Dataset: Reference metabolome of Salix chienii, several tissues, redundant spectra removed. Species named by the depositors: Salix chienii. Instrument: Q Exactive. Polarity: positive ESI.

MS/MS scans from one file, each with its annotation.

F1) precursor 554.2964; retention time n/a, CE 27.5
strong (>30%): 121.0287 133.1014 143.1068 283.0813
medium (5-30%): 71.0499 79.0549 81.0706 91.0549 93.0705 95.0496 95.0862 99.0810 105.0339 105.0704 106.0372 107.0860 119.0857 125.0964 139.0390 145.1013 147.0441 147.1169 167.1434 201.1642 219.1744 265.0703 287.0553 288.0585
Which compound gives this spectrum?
Likely formula C28H40O10 ([M+NH4]+, ion C28H44NO10+). Confidence 0.99.
Peaks:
- 71.0499 = C4H7O+
- 79.0549 = C6H7+
- 81.0706 = C6H9+
- 91.0549 = C7H7+
- 93.0705 = C7H9+
- 95.0496 = C6H7O+
- 95.0862 = C7H11+
- 99.0810 = C6H11O+
- 105.0339 = C7H5O+
- 105.0704 = C8H9+
- 107.0860 = C8H11+
- 119.0857 = C9H11+
- 121.0287 = C7H5O2+
- 125.0964 = C8H13O+
- 133.1014 = C10H13+
- 139.0390 = C7H7O3+
- 143.1068 = C8H15O2+
- 145.1013 = C11H13+
- 147.0441 = C9H7O2+
- 147.1169 = C11H15+
- 167.1434 = C11H19O+
- 201.1642 = C15H21+
- 219.1744 = C15H23O+
- 265.0703 = C13H13O6+
- 283.0813 = C13H15O7+
- 287.0553 = C15H11O6+

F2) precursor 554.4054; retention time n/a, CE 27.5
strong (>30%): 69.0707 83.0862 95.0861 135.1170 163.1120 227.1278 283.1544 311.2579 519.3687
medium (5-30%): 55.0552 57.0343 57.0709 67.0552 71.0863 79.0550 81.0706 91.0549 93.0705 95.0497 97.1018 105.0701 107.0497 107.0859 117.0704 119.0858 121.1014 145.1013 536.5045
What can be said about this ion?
Likely formula C31H52O7 ([M+NH4]+, ion C31H56NO7+). Likely class: Glycerolipids. Confidence 0.95.
Peaks:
- 55.0552 = C4H7+
- 57.0343 = C3H5O+
- 57.0709 = C4H9+
- 67.0552 = C5H7+
- 69.0707 = C5H9+
- 71.0863 = C5H11+
- 79.0550 = C6H7+
- 81.0706 = C6H9+
- 83.0862 = C6H11+
- 91.0549 = C7H7+
- 93.0705 = C7H9+
- 95.0497 = C6H7O+
- 95.0861 = C7H11+
- 97.1018 = C7H13+
- 105.0701 = C8H9+
- 107.0497 = C7H7O+
- 107.0859 = C8H11+
- 117.0704 = C9H9+
- 119.0858 = C9H11+
- 121.1014 = C9H13+
- 135.1170 = C10H15+
- 145.1013 = C11H13+
- 163.1120 = C11H15O+
- 227.1278 = C12H19O4+
- 283.1544 = C15H23O5+
- 311.2579 = C19H35O3+
- 519.3687 = C31H51O6+ loss of H2O + NH3

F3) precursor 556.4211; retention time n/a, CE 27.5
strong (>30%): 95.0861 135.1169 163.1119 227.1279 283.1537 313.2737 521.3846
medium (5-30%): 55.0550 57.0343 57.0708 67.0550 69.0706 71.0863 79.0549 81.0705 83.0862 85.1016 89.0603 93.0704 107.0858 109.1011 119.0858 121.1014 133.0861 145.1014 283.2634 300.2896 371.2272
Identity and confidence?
Likely formula C31H54O7 ([M+NH4]+, ion C31H58NO7+). Likely class: Glycerolipids. Confidence 0.97.
Peaks:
- 55.0550 = C4H7+
- 57.0343 = C3H5O+
- 57.0708 = C4H9+
- 67.0550 = C5H7+
- 69.0706 = C5H9+
- 71.0863 = C5H11+
- 79.0549 = C6H7+
- 81.0705 = C6H9+
- 83.0862 = C6H11+
- 85.1016 = C6H13+
- 93.0704 = C7H9+
- 95.0861 = C7H11+
- 107.0858 = C8H11+
- 109.1011 = C8H13+
- 119.0858 = C9H11+
- 121.1014 = C9H13+
- 135.1169 = C10H15+
- 145.1014 = C11H13+
- 163.1119 = C11H15O+
- 227.1279 = C12H19O4+
- 283.1537 = C15H23O5+
- 283.2634 = C18H35O2+
- 300.2896 = C18H38NO2+
- 313.2737 = C19H37O3+
- 521.3846 = C31H53O6+ loss of H2O + NH3

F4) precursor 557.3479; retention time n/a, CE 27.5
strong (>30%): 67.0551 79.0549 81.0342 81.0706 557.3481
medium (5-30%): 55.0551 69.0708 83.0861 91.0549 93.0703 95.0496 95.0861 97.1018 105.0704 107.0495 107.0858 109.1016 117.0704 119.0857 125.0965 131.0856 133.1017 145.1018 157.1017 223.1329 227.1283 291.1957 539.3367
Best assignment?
The ion is C33H49O7+. Confidence 0.93.
Peaks:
- 55.0551 = C4H7+
- 67.0551 = C5H7+
- 69.0708 = C5H9+
- 79.0549 = C6H7+
- 81.0342 = C5H5O+
- 81.0706 = C6H9+
- 83.0861 = C6H11+
- 91.0549 = C7H7+
- 93.0703 = C7H9+
- 95.0496 = C6H7O+
- 95.0861 = C7H11+
- 97.1018 = C7H13+
- 105.0704 = C8H9+
- 107.0495 = C7H7O+
- 107.0858 = C8H11+
- 109.1016 = C8H13+
- 117.0704 = C9H9+
- 119.0857 = C9H11+
- 125.0965 = C8H13O+
- 131.0856 = C10H11+
- 133.1017 = C10H13+
- 145.1018 = C11H13+
- 157.1017 = C12H13+
- 223.1329 = C13H19O3+
- 227.1283 = C12H19O4+
- 291.1957 = C18H27O3+
- 539.3367 = C33H47O6+ loss of H2O
- 557.3481 = precursor

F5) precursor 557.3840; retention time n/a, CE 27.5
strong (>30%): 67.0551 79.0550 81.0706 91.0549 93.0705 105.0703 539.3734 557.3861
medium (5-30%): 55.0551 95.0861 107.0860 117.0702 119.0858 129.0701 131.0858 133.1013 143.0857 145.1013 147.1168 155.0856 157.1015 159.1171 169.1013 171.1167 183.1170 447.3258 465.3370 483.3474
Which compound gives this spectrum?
The ion is C34H53O6+. Confidence 1.00.
Peaks:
- 55.0551 = C4H7+
- 67.0551 = C5H7+
- 79.0550 = C6H7+
- 81.0706 = C6H9+
- 91.0549 = C7H7+
- 93.0705 = C7H9+
- 95.0861 = C7H11+
- 105.0703 = C8H9+
- 107.0860 = C8H11+
- 117.0702 = C9H9+
- 119.0858 = C9H11+
- 129.0701 = C10H9+
- 131.0858 = C10H11+
- 133.1013 = C10H13+
- 143.0857 = C11H11+
- 145.1013 = C11H13+
- 147.1168 = C11H15+
- 155.0856 = C12H11+
- 157.1015 = C12H13+
- 159.1171 = C12H15+
- 169.1013 = C13H13+
- 171.1167 = C13H15+
- 183.1170 = C14H15+
- 447.3258 = C31H43O2+
- 465.3370 = C31H45O3+ loss of C3H8O3
- 483.3474 = C31H47O4+ loss of C3H6O2
- 539.3734 = C34H51O5+ loss of H2O
- 557.3861 = precursor

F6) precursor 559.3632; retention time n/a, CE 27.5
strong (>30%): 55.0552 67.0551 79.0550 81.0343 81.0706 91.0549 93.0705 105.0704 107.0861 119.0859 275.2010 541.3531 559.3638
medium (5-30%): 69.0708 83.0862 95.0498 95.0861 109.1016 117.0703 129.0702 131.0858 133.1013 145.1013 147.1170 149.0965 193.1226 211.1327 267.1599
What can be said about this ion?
Best ion formula, uncertain: C33H51O7+. Confidence 0.81.
Peaks:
- 55.0552 = C4H7+
- 67.0551 = C5H7+
- 69.0708 = C5H9+
- 79.0550 = C6H7+
- 81.0343 = C5H5O+
- 81.0706 = C6H9+
- 83.0862 = C6H11+
- 91.0549 = C7H7+
- 93.0705 = C7H9+
- 95.0498 = C6H7O+
- 95.0861 = C7H11+
- 105.0704 = C8H9+
- 107.0861 = C8H11+
- 109.1016 = C8H13+
- 117.0703 = C9H9+
- 119.0859 = C9H11+
- 129.0702 = C10H9+
- 131.0858 = C10H11+
- 133.1013 = C10H13+
- 145.1013 = C11H13+
- 147.1170 = C11H15+
- 149.0965 = C10H13O+
- 193.1226 = C12H17O2+
- 211.1327 = C12H19O3+
- 267.1599 = C15H23O4+
- 275.2010 = C18H27O2+
- 541.3531 = C33H49O6+ loss of H2O
- 559.3638 = precursor

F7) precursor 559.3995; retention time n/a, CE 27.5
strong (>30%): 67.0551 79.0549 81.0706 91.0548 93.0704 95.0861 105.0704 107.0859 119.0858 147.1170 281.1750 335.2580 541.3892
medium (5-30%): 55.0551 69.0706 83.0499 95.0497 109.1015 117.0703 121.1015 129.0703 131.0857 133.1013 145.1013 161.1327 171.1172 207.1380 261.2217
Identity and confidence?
Best ion formula, uncertain: C34H55O6+. Confidence 0.81.
Peaks:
- 55.0551 = C4H7+
- 67.0551 = C5H7+
- 69.0706 = C5H9+
- 79.0549 = C6H7+
- 81.0706 = C6H9+
- 83.0499 = C5H7O+
- 91.0548 = C7H7+
- 93.0704 = C7H9+
- 95.0497 = C6H7O+
- 95.0861 = C7H11+
- 105.0704 = C8H9+
- 107.0859 = C8H11+
- 109.1015 = C8H13+
- 117.0703 = C9H9+
- 119.0858 = C9H11+
- 121.1015 = C9H13+
- 129.0703 = C10H9+
- 131.0857 = C10H11+
- 133.1013 = C10H13+
- 145.1013 = C11H13+
- 147.1170 = C11H15+
- 161.1327 = C12H17+
- 171.1172 = C13H15+
- 207.1380 = C13H19O2+
- 261.2217 = C18H29O+
- 281.1750 = C16H25O4+
- 335.2580 = C21H35O3+
- 541.3892 = C34H53O5+ loss of H2O

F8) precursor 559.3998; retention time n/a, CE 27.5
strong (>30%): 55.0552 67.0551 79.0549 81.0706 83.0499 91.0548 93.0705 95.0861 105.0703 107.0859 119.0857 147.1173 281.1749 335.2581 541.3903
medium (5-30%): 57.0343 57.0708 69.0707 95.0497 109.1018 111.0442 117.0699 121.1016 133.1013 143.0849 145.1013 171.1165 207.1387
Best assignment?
Best ion formula, uncertain: C34H55O6+. Confidence 0.81.
Peaks:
- 55.0552 = C4H7+
- 57.0343 = C3H5O+
- 57.0708 = C4H9+
- 67.0551 = C5H7+
- 69.0707 = C5H9+
- 79.0549 = C6H7+
- 81.0706 = C6H9+
- 83.0499 = C5H7O+
- 91.0548 = C7H7+
- 93.0705 = C7H9+
- 95.0497 = C6H7O+
- 95.0861 = C7H11+
- 105.0703 = C8H9+
- 107.0859 = C8H11+
- 109.1018 = C8H13+
- 111.0442 = C6H7O2+
- 117.0699 = C9H9+
- 119.0857 = C9H11+
- 121.1016 = C9H13+
- 133.1013 = C10H13+
- 143.0849 = C11H11+
- 145.1013 = C11H13+
- 147.1173 = C11H15+
- 171.1165 = C13H15+
- 207.1387 = C13H19O2+
- 281.1749 = C16H25O4+
- 335.2581 = C21H35O3+
- 541.3903 = C34H53O5+ loss of H2O

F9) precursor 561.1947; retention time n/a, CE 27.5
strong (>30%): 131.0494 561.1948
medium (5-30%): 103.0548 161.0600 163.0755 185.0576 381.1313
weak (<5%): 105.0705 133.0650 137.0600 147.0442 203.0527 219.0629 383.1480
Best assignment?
Likely formula C26H34O12 ([M+Na]+, ion C26H34NaO12+). Confidence 0.98.
Peaks:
- 103.0548 = C8H7+
- 105.0705 = C8H9+
- 131.0494 = C9H7O+
- 133.0650 = C9H9O+
- 161.0600 = C10H9O2+
- 163.0755 = C10H11O2+
- 185.0576 = C10H10NaO2+
- 203.0527 = C6H12NaO6+
- 219.0629 = C10H12NaO4+
- 381.1313 = C20H22NaO6+
- 561.1948 = precursor

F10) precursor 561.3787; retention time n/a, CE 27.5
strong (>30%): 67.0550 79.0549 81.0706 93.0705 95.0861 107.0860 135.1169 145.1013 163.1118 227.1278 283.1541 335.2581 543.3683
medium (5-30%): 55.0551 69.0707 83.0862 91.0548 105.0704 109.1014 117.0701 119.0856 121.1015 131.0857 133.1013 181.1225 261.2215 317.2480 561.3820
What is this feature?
The ion is C33H53O7+. Confidence 0.96.
Peaks:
- 55.0551 = C4H7+
- 67.0550 = C5H7+
- 69.0707 = C5H9+
- 79.0549 = C6H7+
- 81.0706 = C6H9+
- 83.0862 = C6H11+
- 91.0548 = C7H7+
- 93.0705 = C7H9+
- 95.0861 = C7H11+
- 105.0704 = C8H9+
- 107.0860 = C8H11+
- 109.1014 = C8H13+
- 117.0701 = C9H9+
- 119.0856 = C9H11+
- 121.1015 = C9H13+
- 131.0857 = C10H11+
- 133.1013 = C10H13+
- 135.1169 = C10H15+
- 145.1013 = C11H13+
- 163.1118 = C11H15O+
- 181.1225 = C11H17O2+
- 227.1278 = C12H19O4+
- 261.2215 = C18H29O+
- 283.1541 = C15H23O5+
- 317.2480 = C21H33O2+
- 335.2581 = C21H35O3+
- 543.3683 = C33H51O6+ loss of H2O
- 561.3820 = precursor

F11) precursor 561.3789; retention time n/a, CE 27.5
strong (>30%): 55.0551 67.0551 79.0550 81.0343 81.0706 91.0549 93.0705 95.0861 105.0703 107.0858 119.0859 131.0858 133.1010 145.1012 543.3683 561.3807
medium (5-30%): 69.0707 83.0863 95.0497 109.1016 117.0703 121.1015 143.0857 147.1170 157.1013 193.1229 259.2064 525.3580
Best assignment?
The ion is C33H53O7+. Confidence 0.93.
Peaks:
- 55.0551 = C4H7+
- 67.0551 = C5H7+
- 69.0707 = C5H9+
- 79.0550 = C6H7+
- 81.0343 = C5H5O+
- 81.0706 = C6H9+
- 83.0863 = C6H11+
- 91.0549 = C7H7+
- 93.0705 = C7H9+
- 95.0497 = C6H7O+
- 95.0861 = C7H11+
- 105.0703 = C8H9+
- 107.0858 = C8H11+
- 109.1016 = C8H13+
- 117.0703 = C9H9+
- 119.0859 = C9H11+
- 121.1015 = C9H13+
- 131.0858 = C10H11+
- 133.1010 = C10H13+
- 143.0857 = C11H11+
- 145.1012 = C11H13+
- 147.1170 = C11H15+
- 157.1013 = C12H13+
- 193.1229 = C12H17O2+
- 259.2064 = C18H27O+
- 525.3580 = C33H49O5+ loss of 2 H2O
- 543.3683 = C33H51O6+ loss of H2O
- 561.3807 = precursor

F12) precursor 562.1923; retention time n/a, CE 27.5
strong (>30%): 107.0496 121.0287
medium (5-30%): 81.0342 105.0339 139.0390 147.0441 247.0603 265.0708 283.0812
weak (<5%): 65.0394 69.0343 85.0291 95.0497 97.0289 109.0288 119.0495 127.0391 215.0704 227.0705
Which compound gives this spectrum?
Likely formula C27H28O12 ([M+NH4]+, ion C27H32NO12+). Confidence 0.90.
Peaks:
- 81.0342 = C5H5O+
- 95.0497 = C6H7O+
- 97.0289 = C5H5O2+
- 105.0339 = C7H5O+
- 107.0496 = C7H7O+
- 109.0288 = C6H5O2+
- 121.0287 = C7H5O2+
- 139.0390 = C7H7O3+
- 147.0441 = C9H7O2+
- 215.0704 = C13H11O3+
- 247.0603 = C13H11O5+
- 265.0708 = C13H13O6+
- 283.0812 = C13H15O7+

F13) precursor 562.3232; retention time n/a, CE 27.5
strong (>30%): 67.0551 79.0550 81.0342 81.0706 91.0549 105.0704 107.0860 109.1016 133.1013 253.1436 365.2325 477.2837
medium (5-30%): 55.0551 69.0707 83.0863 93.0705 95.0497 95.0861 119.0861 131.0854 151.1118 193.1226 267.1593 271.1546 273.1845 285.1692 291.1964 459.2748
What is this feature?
Likely formula C27H44O11 ([M+NH4]+, ion C27H48NO11+). Confidence 0.99.
Peaks:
- 55.0551 = C4H7+
- 67.0551 = C5H7+
- 69.0707 = C5H9+
- 79.0550 = C6H7+
- 81.0342 = C5H5O+
- 81.0706 = C6H9+
- 83.0863 = C6H11+
- 91.0549 = C7H7+
- 93.0705 = C7H9+
- 95.0497 = C6H7O+
- 95.0861 = C7H11+
- 105.0704 = C8H9+
- 107.0860 = C8H11+
- 109.1016 = C8H13+
- 119.0861 = C9H11+
- 131.0854 = C10H11+
- 133.1013 = C10H13+
- 151.1118 = C10H15O+
- 193.1226 = C12H17O2+
- 253.1436 = C14H21O4+
- 267.1593 = C15H23O4+
- 271.1546 = C14H23O5+
- 273.1845 = C18H25O2+
- 285.1692 = C15H25O5+
- 291.1964 = C18H27O3+
- 365.2325 = C21H33O5+

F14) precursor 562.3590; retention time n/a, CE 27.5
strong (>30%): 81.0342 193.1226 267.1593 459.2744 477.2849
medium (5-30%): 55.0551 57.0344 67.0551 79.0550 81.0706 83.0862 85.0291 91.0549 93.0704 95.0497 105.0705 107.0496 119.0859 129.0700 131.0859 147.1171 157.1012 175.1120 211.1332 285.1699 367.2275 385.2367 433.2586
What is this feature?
Likely formula C28H48O10 ([M+NH4]+, ion C28H52NO10+). Confidence 0.98.
Peaks:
- 55.0551 = C4H7+
- 57.0344 = C3H5O+
- 67.0551 = C5H7+
- 79.0550 = C6H7+
- 81.0342 = C5H5O+
- 81.0706 = C6H9+
- 83.0862 = C6H11+
- 85.0291 = C4H5O2+
- 91.0549 = C7H7+
- 93.0704 = C7H9+
- 95.0497 = C6H7O+
- 105.0705 = C8H9+
- 107.0496 = C7H7O+
- 119.0859 = C9H11+
- 129.0700 = C10H9+
- 131.0859 = C10H11+
- 147.1171 = C11H15+
- 157.1012 = C12H13+
- 175.1120 = C12H15O+
- 193.1226 = C12H17O2+
- 211.1332 = C12H19O3+
- 267.1593 = C15H23O4+
- 285.1699 = C15H25O5+
- 433.2586 = C25H37O6+
- 459.2744 = C27H39O6+
- 477.2849 = C27H41O7+ loss of CH11NO3

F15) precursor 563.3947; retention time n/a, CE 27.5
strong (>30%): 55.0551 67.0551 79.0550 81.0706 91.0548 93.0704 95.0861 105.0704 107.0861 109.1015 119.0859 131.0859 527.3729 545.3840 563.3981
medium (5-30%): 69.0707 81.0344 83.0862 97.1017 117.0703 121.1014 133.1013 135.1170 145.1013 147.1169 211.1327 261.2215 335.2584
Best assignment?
The ion is C33H55O7+. Confidence 0.96.
Peaks:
- 55.0551 = C4H7+
- 67.0551 = C5H7+
- 69.0707 = C5H9+
- 79.0550 = C6H7+
- 81.0344 = C5H5O+
- 81.0706 = C6H9+
- 83.0862 = C6H11+
- 91.0548 = C7H7+
- 93.0704 = C7H9+
- 95.0861 = C7H11+
- 97.1017 = C7H13+
- 105.0704 = C8H9+
- 107.0861 = C8H11+
- 109.1015 = C8H13+
- 117.0703 = C9H9+
- 119.0859 = C9H11+
- 121.1014 = C9H13+
- 131.0859 = C10H11+
- 133.1013 = C10H13+
- 135.1170 = C10H15+
- 145.1013 = C11H13+
- 147.1169 = C11H15+
- 211.1327 = C12H19O3+
- 261.2215 = C18H29O+
- 335.2584 = C21H35O3+
- 527.3729 = C33H51O5+ loss of 2 H2O
- 545.3840 = C33H53O6+ loss of H2O
- 563.3981 = precursor

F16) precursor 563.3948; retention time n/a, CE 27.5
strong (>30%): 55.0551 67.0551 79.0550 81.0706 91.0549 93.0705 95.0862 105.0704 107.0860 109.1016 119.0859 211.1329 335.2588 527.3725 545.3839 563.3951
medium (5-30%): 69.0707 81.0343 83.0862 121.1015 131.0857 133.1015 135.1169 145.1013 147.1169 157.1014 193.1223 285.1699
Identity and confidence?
The ion is C33H55O7+. Confidence 0.96.
Peaks:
- 55.0551 = C4H7+
- 67.0551 = C5H7+
- 69.0707 = C5H9+
- 79.0550 = C6H7+
- 81.0343 = C5H5O+
- 81.0706 = C6H9+
- 83.0862 = C6H11+
- 91.0549 = C7H7+
- 93.0705 = C7H9+
- 95.0862 = C7H11+
- 105.0704 = C8H9+
- 107.0860 = C8H11+
- 109.1016 = C8H13+
- 119.0859 = C9H11+
- 121.1015 = C9H13+
- 131.0857 = C10H11+
- 133.1015 = C10H13+
- 135.1169 = C10H15+
- 145.1013 = C11H13+
- 147.1169 = C11H15+
- 157.1014 = C12H13+
- 193.1223 = C12H17O2+
- 211.1329 = C12H19O3+
- 285.1699 = C15H25O5+
- 335.2588 = C21H35O3+
- 527.3725 = C33H51O5+ loss of 2 H2O
- 545.3839 = C33H53O6+ loss of H2O
- 563.3951 = precursor

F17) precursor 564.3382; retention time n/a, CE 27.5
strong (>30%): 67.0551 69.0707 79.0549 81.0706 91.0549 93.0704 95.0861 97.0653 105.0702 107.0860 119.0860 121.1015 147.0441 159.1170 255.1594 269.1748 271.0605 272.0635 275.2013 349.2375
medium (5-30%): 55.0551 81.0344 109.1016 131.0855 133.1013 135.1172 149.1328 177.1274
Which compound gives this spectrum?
Likely formula C27H46O11 ([M+NH4]+, ion C27H50NO11+). Confidence 0.93.
Peaks:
- 55.0551 = C4H7+
- 67.0551 = C5H7+
- 69.0707 = C5H9+
- 79.0549 = C6H7+
- 81.0344 = C5H5O+
- 81.0706 = C6H9+
- 91.0549 = C7H7+
- 93.0704 = C7H9+
- 95.0861 = C7H11+
- 97.0653 = C6H9O+
- 105.0702 = C8H9+
- 107.0860 = C8H11+
- 109.1016 = C8H13+
- 119.0860 = C9H11+
- 121.1015 = C9H13+
- 131.0855 = C10H11+
- 133.1013 = C10H13+
- 135.1172 = C10H15+
- 147.0441 = C9H7O2+
- 149.1328 = C11H17+
- 159.1170 = C12H15+
- 177.1274 = C12H17O+
- 255.1594 = C14H23O4+
- 269.1748 = C15H25O4+
- 271.0605 = C15H11O5+
- 275.2013 = C18H27O2+

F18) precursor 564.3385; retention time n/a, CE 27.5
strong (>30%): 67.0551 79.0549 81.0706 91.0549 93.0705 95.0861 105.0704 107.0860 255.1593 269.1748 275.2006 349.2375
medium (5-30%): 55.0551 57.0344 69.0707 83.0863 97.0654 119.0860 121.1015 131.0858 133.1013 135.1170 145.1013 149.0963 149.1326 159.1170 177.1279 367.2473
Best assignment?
Likely formula C27H46O11 ([M+NH4]+, ion C27H50NO11+). Confidence 0.95.
Peaks:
- 55.0551 = C4H7+
- 57.0344 = C3H5O+
- 67.0551 = C5H7+
- 69.0707 = C5H9+
- 79.0549 = C6H7+
- 81.0706 = C6H9+
- 83.0863 = C6H11+
- 91.0549 = C7H7+
- 93.0705 = C7H9+
- 95.0861 = C7H11+
- 97.0654 = C6H9O+
- 105.0704 = C8H9+
- 107.0860 = C8H11+
- 119.0860 = C9H11+
- 121.1015 = C9H13+
- 131.0858 = C10H11+
- 133.1013 = C10H13+
- 135.1170 = C10H15+
- 145.1013 = C11H13+
- 149.0963 = C10H13O+
- 149.1326 = C11H17+
- 159.1170 = C12H15+
- 177.1279 = C12H17O+
- 255.1593 = C14H23O4+
- 269.1748 = C15H25O4+
- 275.2006 = C18H27O2+
- 367.2473 = C21H35O5+

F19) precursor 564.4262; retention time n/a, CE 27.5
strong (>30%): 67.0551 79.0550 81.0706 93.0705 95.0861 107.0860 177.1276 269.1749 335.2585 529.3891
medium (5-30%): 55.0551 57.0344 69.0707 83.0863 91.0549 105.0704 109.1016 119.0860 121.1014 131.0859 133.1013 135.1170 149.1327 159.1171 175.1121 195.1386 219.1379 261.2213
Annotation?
Likely formula C33H54O6 ([M+NH4]+, ion C33H58NO6+). Confidence 0.99.
Peaks:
- 55.0551 = C4H7+
- 57.0344 = C3H5O+
- 67.0551 = C5H7+
- 69.0707 = C5H9+
- 79.0550 = C6H7+
- 81.0706 = C6H9+
- 83.0863 = C6H11+
- 91.0549 = C7H7+
- 93.0705 = C7H9+
- 95.0861 = C7H11+
- 105.0704 = C8H9+
- 107.0860 = C8H11+
- 109.1016 = C8H13+
- 119.0860 = C9H11+
- 121.1014 = C9H13+
- 131.0859 = C10H11+
- 133.1013 = C10H13+
- 135.1170 = C10H15+
- 149.1327 = C11H17+
- 159.1171 = C12H15+
- 175.1121 = C12H15O+
- 177.1276 = C12H17O+
- 195.1386 = C12H19O2+
- 219.1379 = C14H19O2+
- 261.2213 = C18H29O+
- 269.1749 = C15H25O4+
- 335.2585 = C21H35O3+
- 529.3891 = C33H53O5+ loss of H2O + NH3

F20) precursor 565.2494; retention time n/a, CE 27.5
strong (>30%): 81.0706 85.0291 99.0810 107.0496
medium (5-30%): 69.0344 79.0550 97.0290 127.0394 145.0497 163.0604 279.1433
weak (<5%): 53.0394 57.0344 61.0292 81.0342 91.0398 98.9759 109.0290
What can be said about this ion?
Ion C25H41O14+; neutral C25H40O14, RDBE 6; structure open.
Peaks:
- 69.0344 = C4H5O+
- 79.0550 = C6H7+
- 81.0706 = C6H9+
- 85.0291 = C4H5O2+
- 97.0290 = C5H5O2+
- 99.0810 = C6H11O+
- 107.0496 = C7H7O+
- 127.0394 = C6H7O3+
- 145.0497 = C6H9O4+
- 163.0604 = C6H11O5+
- 279.1433 = C12H23O7+

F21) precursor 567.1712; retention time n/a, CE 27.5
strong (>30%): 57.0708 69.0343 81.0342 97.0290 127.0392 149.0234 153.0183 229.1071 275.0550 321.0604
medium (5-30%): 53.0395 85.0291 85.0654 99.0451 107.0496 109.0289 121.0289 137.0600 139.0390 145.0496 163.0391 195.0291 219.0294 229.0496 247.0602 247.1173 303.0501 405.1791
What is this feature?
Likely formula C26H30O14 ([M+H]+, ion C26H31O14+). Confidence 0.99.
Peaks:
- 53.0395 = C4H5+
- 57.0708 = C4H9+
- 69.0343 = C4H5O+
- 81.0342 = C5H5O+
- 85.0291 = C4H5O2+
- 85.0654 = C5H9O+
- 97.0290 = C5H5O2+
- 99.0451 = C5H7O2+
- 107.0496 = C7H7O+
- 109.0289 = C6H5O2+
- 121.0289 = C7H5O2+
- 127.0392 = C6H7O3+
- 137.0600 = C8H9O2+
- 139.0390 = C7H7O3+
- 145.0496 = C6H9O4+
- 149.0234 = C8H5O3+
- 153.0183 = C7H5O4+
- 163.0391 = C9H7O3+
- 195.0291 = C9H7O5+
- 219.0294 = C11H7O5+
- 229.0496 = C13H9O4+
- 229.1071 = C11H17O5+
- 247.0602 = C13H11O5+
- 247.1173 = C11H19O6+
- 275.0550 = C14H11O6+
- 303.0501 = C15H11O7+
- 321.0604 = C15H13O8+

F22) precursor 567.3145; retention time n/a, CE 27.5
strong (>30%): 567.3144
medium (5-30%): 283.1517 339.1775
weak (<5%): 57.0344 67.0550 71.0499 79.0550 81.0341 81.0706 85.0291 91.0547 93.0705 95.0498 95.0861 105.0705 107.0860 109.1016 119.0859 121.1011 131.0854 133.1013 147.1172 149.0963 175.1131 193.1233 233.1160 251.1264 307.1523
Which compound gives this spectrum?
Likely formula C28H48O10 ([M+Na]+, ion C28H48NaO10+). Confidence 0.94.
Peaks:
- 57.0344 = C3H5O+
- 67.0550 = C5H7+
- 71.0499 = C4H7O+
- 79.0550 = C6H7+
- 81.0341 = C5H5O+
- 81.0706 = C6H9+
- 85.0291 = C4H5O2+
- 91.0547 = C7H7+
- 93.0705 = C7H9+
- 95.0498 = C6H7O+
- 95.0861 = C7H11+
- 105.0705 = C8H9+
- 107.0860 = C8H11+
- 109.1016 = C8H13+
- 119.0859 = C9H11+
- 121.1011 = C9H13+
- 131.0854 = C10H11+
- 133.1013 = C10H13+
- 147.1172 = C11H15+
- 149.0963 = C10H13O+
- 175.1131 = C12H15O+
- 193.1233 = C12H17O2+
- 233.1160 = C12H18NaO3+
- 251.1264 = C12H20NaO4+
- 283.1517 = C13H24NaO5+
- 307.1523 = C15H24NaO5+
- 339.1775 = C16H28NaO6+
- 567.3144 = precursor
